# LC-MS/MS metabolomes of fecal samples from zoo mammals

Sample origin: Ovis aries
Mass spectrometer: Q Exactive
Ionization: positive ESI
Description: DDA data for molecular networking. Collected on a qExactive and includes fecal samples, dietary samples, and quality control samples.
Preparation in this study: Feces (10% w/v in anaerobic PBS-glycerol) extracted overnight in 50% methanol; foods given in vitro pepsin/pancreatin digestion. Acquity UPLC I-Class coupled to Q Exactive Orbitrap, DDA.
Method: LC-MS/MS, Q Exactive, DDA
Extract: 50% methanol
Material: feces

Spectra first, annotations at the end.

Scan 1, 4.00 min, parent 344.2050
ion 100.0756: 100 "C5H10NO+"; ion 191.1064: 35; ion 181.1221: 24 "C11H17O2+"; ion 227.1274: 21 "C12H19O4+"; ion 326.1958: 20 "C17H28NO5+ (loss of H2O)"; ion 163.1115: 19 "C11H15O+"; ion 118.0862: 15 "C5H12NO2+"; ion 111.0439: 10 "C6H7O2+"; ion 173.0961: 9 "C12H13O+"; ion 209.1166: 8 "C12H17O3+"
Scan 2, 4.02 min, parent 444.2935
ion 160.0967: 100 "C7H14NO3+"; ion 258.1700: 40 "C13H24NO4+"; ion 302.1956: 25 "C15H28NO5+"; ion 444.2962: 13 "C23H42NO7+ precursor"; ion 188.1279: 12 "C9H18NO3+"; ion 372.2382: 11 "C19H34NO6+ (loss of C4H8O)"; ion 228.1591: 10 "C12H22NO3+"; ion 426.2852: 7 "C23H40NO6+ (loss of H2O)"; ion 136.0615: 5; ion 112.0756: 5 "C6H10NO+"
Scan 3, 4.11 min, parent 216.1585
ion 198.1486: 100 "C11H20NO2+ (loss of H2O)"; ion 151.9375: 28; ion 193.0763: 27; ion 135.1168: 22 "C10H15+ (loss of CH7NO3)"; ion 198.1853: 19; ion 152.1432: 18 "C10H18N+ (loss of CH2O2 + H2O)"; ion 153.1273: 15 "C10H17O+ (loss of CH5NO2)"; ion 133.9265: 15; ion 170.1538: 14 "C10H20NO+ (loss of CH2O2)"; ion 180.1378: 10 "C11H18NO+ (loss of 2 H2O)"
Scan 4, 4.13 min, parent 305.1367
ion 149.0597: 100 "C9H9O2+"; ion 287.1276: 83 "C17H19O4+ (loss of H2O)"; ion 151.0754: 80 "C9H11O2+"; ion 177.0909: 64 "C11H13O2+"; ion 123.0439: 61 "C7H7O2+"; ion 258.1339: 25; ion 137.0597: 21 "C8H9O2+"; ion 125.0598: 12 "C7H9O2+"; ion 286.1280: 12; ion 81.0700: 8 "C6H9+"
Scan 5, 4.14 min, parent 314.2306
ion 254.2112: 100 "C15H28NO2+ (loss of C2H4O2)"; ion 314.2322: 92 "C17H32NO4+ precursor"; ion 236.2004: 15 "C15H26NO+ (loss of C2H6O3)"; ion 217.0490: 4; ion 278.2107: 3
Scan 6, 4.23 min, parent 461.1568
ion 149.0597: 100 "C9H9O2+"; ion 295.0959: 48 "C18H15O4+"; ion 279.1011: 43 "C18H15O3+"; ion 147.0440: 29 "C9H7O2+"; ion 267.1010: 16 "C17H15O3+"; ion 225.0914: 16 "C15H13O2+"; ion 251.1069: 15 "C17H15O2+"; ion 253.0862: 15 "C16H13O3+"; ion 443.1504: 13 "C27H23O6+ (loss of H2O)"; ion 407.1262: 13 "C27H19O4+ (loss of 3 H2O)"
Scan 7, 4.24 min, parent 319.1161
ion 283.0961: 100 "C17H15O4+ (loss of 2 H2O)"; ion 123.0440: 67 "C7H7O2+"; ion 191.0701: 53 "C11H11O3+"; ion 301.1067: 36 "C17H17O5+ (loss of H2O)"; ion 179.0701: 26 "C10H11O3+"; ion 209.0806: 9 "C11H13O4+"; ion 173.0597: 6 "C11H9O2+"; ion 137.0596: 5 "C8H9O2+"; ion 161.0598: 5 "C10H9O2+"; ion 147.0439: 5 "C9H7O2+"
Scan 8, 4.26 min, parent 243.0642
ion 243.0647: 100 "C14H11O4+ precursor"; ion 215.0700: 93 "C13H11O3+ (loss of CO)"; ion 133.0284: 7 "C8H5O2+"; ion 149.0233: 7 "C8H5O3+ (loss of C6H6O)"; ion 134.0364: 4; ion 197.0591: 3
Scan 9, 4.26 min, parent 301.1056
ion 283.0959: 100 "C17H15O4+ (loss of H2O)"; ion 301.1060: 39 "C17H17O5+ precursor"; ion 123.0440: 31 "C7H7O2+"; ion 147.0440: 12 "C9H7O2+"; ion 173.0598: 8 "C11H9O2+"; ion 161.0596: 7 "C10H9O2+"; ion 149.0597: 5 "C9H9O2+"; ion 255.1021: 4; ion 149.0230: 4
Scan 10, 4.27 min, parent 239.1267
ion 203.1065: 100 "C13H15O2+ (loss of 2 H2O)"; ion 123.0439: 50 "C7H7O2+"; ion 179.1065: 32 "C11H15O2+ (loss of C2H4O2)"; ion 221.1172: 26 "C13H17O3+ (loss of H2O)"; ion 175.1113: 25 "C12H15O+ (loss of CH2O2 + H2O)"; ion 161.0595: 20 "C10H9O2+ (loss of C3H10O2)"; ion 177.9922: 15; ion 161.0962: 14 "C11H13O+ (loss of C2H6O3)"; ion 133.1011: 14 "C10H13+"; ion 147.1169: 14 "C11H15+ (loss of C2H4O4)"
Scan 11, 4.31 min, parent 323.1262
ion 323.1286: 100 "C20H19O4+ precursor"; ion 305.1166: 59 "C20H17O3+ (loss of H2O)"; ion 295.1324: 50 "C19H19O3+ (loss of CO)"; ion 287.1059: 40 "C20H15O2+ (loss of 2 H2O)"; ion 277.1225: 37 "C19H17O2+ (loss of CH2O2)"; ion 259.0858: 32; ion 147.0440: 25 "C9H7O2+"; ion 277.0950: 20; ion 95.0854: 11 "C7H11+"; ion 109.1012: 10 "C8H13+"
Scan 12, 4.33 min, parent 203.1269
ion 139.1117: 100 "C9H15O+ (loss of CH2O2 + H2O)"; ion 121.1012: 62 "C9H13+ (loss of CH6O4)"; ion 203.1275: 35 "C10H19O4+ precursor"; ion 163.0178: 30; ion 81.0699: 27 "C6H9+"; ion 161.0294: 20; ion 97.1011: 17 "C7H13+"; ion 69.0700: 17 "C5H9+"; ion 121.9578: 16; ion 93.0699: 16 "C7H9+"
Scan 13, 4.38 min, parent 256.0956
ion 228.1016: 100 "C14H14NO2+ (loss of CO)"; ion 182.0964: 60 "C13H12N+ (loss of C2H2O3)"; ion 210.0911: 38 "C14H12NO+ (loss of CH2O2)"; ion 113.0708: 9; ion 171.0214: 8; ion 189.0321: 6; ion 215.0111: 5; ion 165.0695: 5 "C13H9+ (loss of C2H5NO3)"; ion 187.0166: 4
Scan 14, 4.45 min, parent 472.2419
ion 347.1596: 100 "C18H23N2O5+"; ion 472.2435: 56 "C25H34N3O6+ precursor"; ion 287.1387: 48 "C16H19N2O3+"; ion 329.1494: 37 "C18H21N2O4+"; ion 412.2230: 31 "C23H30N3O4+ (loss of C2H4O2)"; ion 330.1331: 17 "C18H20NO5+"; ion 180.1019: 14 "C10H14NO2+"; ion 126.0912: 12 "C7H12NO+"; ion 269.1285: 11 "C16H17N2O2+"; ion 346.1531: 7
Scan 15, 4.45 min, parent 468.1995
ion 415.1536: 100 "C26H23O5+ (loss of 2 H2O + NH3)"; ion 397.1428: 22 "C26H21O4+ (loss of H9NO3)"; ion 175.0755: 10 "C11H11O2+"; ion 379.1317: 4 "C26H19O3+ (loss of H11NO4)"
Scan 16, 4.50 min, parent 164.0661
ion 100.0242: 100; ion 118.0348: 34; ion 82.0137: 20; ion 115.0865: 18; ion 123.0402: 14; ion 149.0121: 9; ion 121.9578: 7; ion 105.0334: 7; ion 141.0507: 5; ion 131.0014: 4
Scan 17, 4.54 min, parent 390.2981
ion 355.2625: 100 "C24H35O2+ (loss of H2O + NH3)"; ion 309.2570: 86 "C23H33+ (loss of CH7NO3)"; ion 337.2519: 61 "C24H33O+ (loss of 2 H2O + NH3)"; ion 245.1532: 31 "C16H21O2+"; ion 372.2887: 26 "C24H38NO2+ (loss of H2O)"; ion 227.1427: 24; ion 145.1011: 18 "C11H13+"; ion 125.0961: 17; ion 319.2416: 16 "C24H31+ (loss of H9NO3)"; ion 215.1789: 16 "C16H23+"
Scan 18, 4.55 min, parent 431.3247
ion 355.2624: 100 "C24H35O2+ (loss of C2H8N2O)"; ion 309.2571: 85 "C23H33+"; ion 390.2995: 66 "C24H40NO3+ (loss of C2H3N)"; ion 337.2518: 55 "C24H33O+ (loss of C2H10N2O2)"; ion 372.2888: 49 "C24H38NO2+ (loss of C2H5NO)"; ion 245.1533: 24 "C16H21O2+"; ion 227.1428: 12 "C16H19O+"; ion 319.2414: 10 "C24H31+"; ion 125.0960: 10 "C8H13O+"; ion 215.1792: 10 "C16H23+"
Scan 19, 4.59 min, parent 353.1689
ion 353.1700: 100 "C17H25N2O6+ precursor"; ion 335.1595: 57 "C17H23N2O5+ (loss of H2O)"; ion 310.1280: 23 "C15H20NO6+ (loss of C2H5N)"; ion 292.1177: 11 "C15H18NO5+ (loss of C2H7NO)"; ion 294.1331: 6 "C15H20NO5+ (loss of C2H5NO)"; ion 276.1224: 4 "C15H18NO4+ (loss of C2H7NO2)"; ion 307.1643: 2
Scan 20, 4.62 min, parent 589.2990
ion 465.2256: 100; ion 464.2179: 98 "C26H30N3O5+"; ion 450.2024: 38 "C25H28N3O5+"; ion 466.2325: 15 "C26H32N3O5+"; ion 392.1980: 11; ion 343.1294: 8 "C18H19N2O5+"; ion 406.2129: 7 "C24H28N3O3+"; ion 390.1780: 3

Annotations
1 (344.2050): C17H30NO6+; most likely C17H29NO6 as [M+H]+. No structure assigned. Confidence 0.71.
2 (444.2935): Best ion formula, uncertain: C23H42NO7+.
3 (216.1585): C11H22NO3+; most likely C11H21NO3 as [M+H]+. No structure assigned. Confidence 0.88.
4 (305.1367): The ion is C17H21O5+. Confidence 0.99.
5 (314.2306): Best ion formula, uncertain: C17H32NO4+. Confidence 0.89.
6 (461.1568): The ion is C27H25O7+. Confidence 0.95.
7 (319.1161): C17H19O6+; most likely C17H18O6 as [M+H]+. No structure assigned. Likely class: Linear 1,3-diarylpropanoids. Confidence 0.96.
8 (243.0642): C14H11O4+; most likely C14H10O4 as [M+H]+. No structure assigned.
Candidates for C14H10O4 [M+H]+, with the chance of each: Moracin M, Oc1cc(O)cc(-c2cc3ccc(O)cc3o2)c1 (0.38); piceatannolquinone, O=C1C=CC(C=Cc2cc(O)cc(O)c2)=CC1=O (0.10); other (0.52)
9 (301.1056): The ion is C17H17O5+. Confidence 1.00. Co-elutes with 7, which gives this ion as a fragment: possibly formed in the source.
10 (239.1267): C13H19O4+; most likely C13H18O4 as [M+H]+. No structure assigned.
11 (323.1262): The ion is C20H19O4+. Confidence 1.00.
12 (203.1269): C10H19O4+; most likely C10H18O4 as [M+H]+. No structure assigned. Likely class: Fatty Acyls.
Candidates for C10H18O4 [M+H]+, with the chance of each: Sebacic acid, O=C(O)CCCCCCCCC(=O)O (0.50); other (0.50)
13 (256.0956): C15H14NO3+; most likely C15H13NO3 as [M+H]+. No structure assigned. Confidence 0.79.
Candidates for C15H13NO3 [M+H]+, with the chance of each: O=Cc1ccc2n1C(Cc1ccccc1)C(=O)OC2 (0.31); other (0.69)
14 (472.2419): C25H34N3O6+; most likely C25H33N3O6 as [M+H]+. No structure assigned. Likely class: Tetrapyrroles and derivatives. Confidence 0.90.
15 (468.1995): Ion C26H30NO7+; neutral C26H29NO7, RDBE 13; structure open.
16 (164.0661): Not annotated.
17 (390.2981): Level 3: related to the [M+H]+ ion of 12-Ketolithocholic acid, CC(CCC(=O)O)C1CCC2C3CCC4CC(O)CCC4(C)C3CC(=O)C12C, with +HN -O (-0.9840 Da). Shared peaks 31, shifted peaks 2. Likely C24H39NO3, observed as [M+H]+. Most simply O replaced by NH (such as acid to amide), position undetermined. The link is tentative. Co-elutes with 18, which gives this ion as a fragment: possibly formed in the source.
18 (431.3247): The ion is C26H43N2O3+. Another ion of the same compound would help confirm this.
19 (353.1689): Best ion formula, uncertain: C17H25N2O6+. Confidence 0.86.
20 (589.2990): C33H41N4O6+; most likely C33H40N4O6 as [M+H]+. No structure assigned. Likely class: Tetrapyrroles and derivatives. Confidence 0.96.
Candidates for C33H40N4O6 [M+H]+, with the chance of each: CC=C1C(=CC2=NC(=Cc3[nH]c(CC4NC(=O)C(CC)=C4C)c(C)c3CCC(=O)O)C(CCC(=O)O)=C2C)NC(=O)C1C (in silico) (0.13); other (0.87)
